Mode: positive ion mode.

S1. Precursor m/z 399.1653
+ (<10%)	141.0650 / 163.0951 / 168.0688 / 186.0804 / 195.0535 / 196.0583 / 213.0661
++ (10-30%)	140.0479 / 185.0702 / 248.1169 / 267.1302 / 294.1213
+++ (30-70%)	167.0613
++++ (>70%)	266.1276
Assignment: Ion C20H23N4O5+, likely [M+H]+ of C20H22N4O5; structure open. Confidence 0.93. Eluted at 3.2 min.
Chance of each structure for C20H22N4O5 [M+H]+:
- CC(C)C(NC(=O)c1cc2c(cn1)[nH]c1ccccc12)C(=O)NC(CO)C(=O)O (in silico), p=21%
- other, p=79%
Fragment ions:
- m/z 294.1213 C17H16N3O2+ (C3H7NO3 lost)
- m/z 266.1276 C16H16N3O+ (C4H7NO4 lost)
- m/z 248.1169 C16H14N3+ (C4H9NO5 lost)
- m/z 213.0661 C12H9N2O2+ (C8H14N2O3 lost)
- m/z 195.0535 C12H7N2O+
- m/z 185.0702 C11H9N2O+
- m/z 140.0479 C10H6N+

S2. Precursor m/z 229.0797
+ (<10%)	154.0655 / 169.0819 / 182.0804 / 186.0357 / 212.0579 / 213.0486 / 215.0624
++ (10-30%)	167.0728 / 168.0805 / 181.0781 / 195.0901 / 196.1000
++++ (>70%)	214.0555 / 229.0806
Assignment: Ion C13H13N2S+, likely [M+H]+ of C13H12N2S; structure open. Confidence 0.79. Eluted at 3.5 min.
Chance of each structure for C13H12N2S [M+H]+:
- 10-methyl-3-phenothiazinamine, CN1c2ccccc2Sc2cc(N)ccc21, p=12%
- other, p=88%
Fragment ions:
- m/z 229.0806 C13H13N2S+ precursor
- m/z 215.0624 C12H11N2S+ (CH2 lost)
- m/z 214.0555 C12H10N2S+•
- m/z 213.0486 C12H9N2S+ (CH4 lost)
- m/z 196.1000 C13H12N2+•
- m/z 195.0901 C13H11N2+ (H2S lost)
- m/z 186.0357 C11H8NS+ (C2H5N lost)
- m/z 168.0805 C12H10N+ (CH3NS lost)
- m/z 167.0728 C12H9N+•
- m/z 154.0655 C11H8N+ (C2H5NS lost)

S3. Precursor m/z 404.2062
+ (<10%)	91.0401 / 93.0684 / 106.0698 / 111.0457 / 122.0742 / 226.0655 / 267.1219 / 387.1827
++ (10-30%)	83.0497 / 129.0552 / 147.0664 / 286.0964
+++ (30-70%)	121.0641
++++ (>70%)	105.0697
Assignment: Ion C22H30NO6+, likely [M+NH4]+ of C22H26O6; structure open. Confidence 0.90. Eluted at 3.6 min.
Chance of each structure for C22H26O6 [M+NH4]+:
- Cc1ccc(C2OC3COC(c4ccc(C)cc4)OC3C(C(O)CO)O2)cc1, p=47%
- Cc1ccc(C2OCC(C(O)C(O)C3COC(c4ccc(C)cc4)O3)O2)cc1, p=9%
- Cc1ccccc1C1OC2COC(c3ccccc3C)OC2C(C(O)CO)O1, p=4%
- Cc1ccc(C2OCC(C3OC(c4ccc(C)cc4)OC3C(O)CO)O2)cc1, p=3%
- other, p=37%
Fragment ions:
- m/z 286.0964 C20H14O2+•
- m/z 129.0552 C6H9O3+
- m/z 121.0641 C8H9O+
- m/z 105.0697 C8H9+
- m/z 93.0684 C7H9+
- m/z 83.0497 C5H7O+

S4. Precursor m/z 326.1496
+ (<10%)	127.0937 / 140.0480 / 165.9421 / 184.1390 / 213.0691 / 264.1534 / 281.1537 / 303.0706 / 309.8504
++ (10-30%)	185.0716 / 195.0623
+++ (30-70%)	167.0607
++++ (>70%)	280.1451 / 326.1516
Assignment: Ion C18H20N3O3+, likely [M+H]+ of C18H19N3O3; structure open. Confidence 0.92. Eluted at 4.0 min.
Chance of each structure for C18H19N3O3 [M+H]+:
- CCC(C)C(NC(=O)c1cc2c(cn1)[nH]c1ccccc12)C(=O)O, p=12%
- CCC(C)C(NC(=O)c1nccc2c1[nH]c1ccccc12)C(=O)O (in silico), p=9%
- CC(C)CC(NC(=O)c1cc2c(cn1)[nH]c1ccccc12)C(=O)O, p=5%
- other, p=74%
Fragment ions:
- m/z 326.1516 C18H20N3O3+ precursor
- m/z 280.1451 C17H18N3O+ (CH2O2 lost)
- m/z 213.0691 C17H9+ (CH11N3O3 lost)
- m/z 195.0623 C8H9N3O3+•
- m/z 185.0716 C11H9N2O+ (C7H11NO2 lost)
- m/z 167.0607 C11H7N2+ (C7H13NO3 lost)
- m/z 140.0480 C10H6N+ (C8H14N2O3 lost)

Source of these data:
Study organism: Homo sapiens
MS platform: maXis
Study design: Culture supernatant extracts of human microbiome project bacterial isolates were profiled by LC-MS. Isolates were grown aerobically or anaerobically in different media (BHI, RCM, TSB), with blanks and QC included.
Run details: material: culture supernatant; medium: brain heart infusion broth; method: C18 reverse phase, positive ESI, maXis Impact HD; extract: SPE, 100% methanol elution; setting: aerobic
Study: HMP cultures full set
Keywords: bacteria, cultures, gut
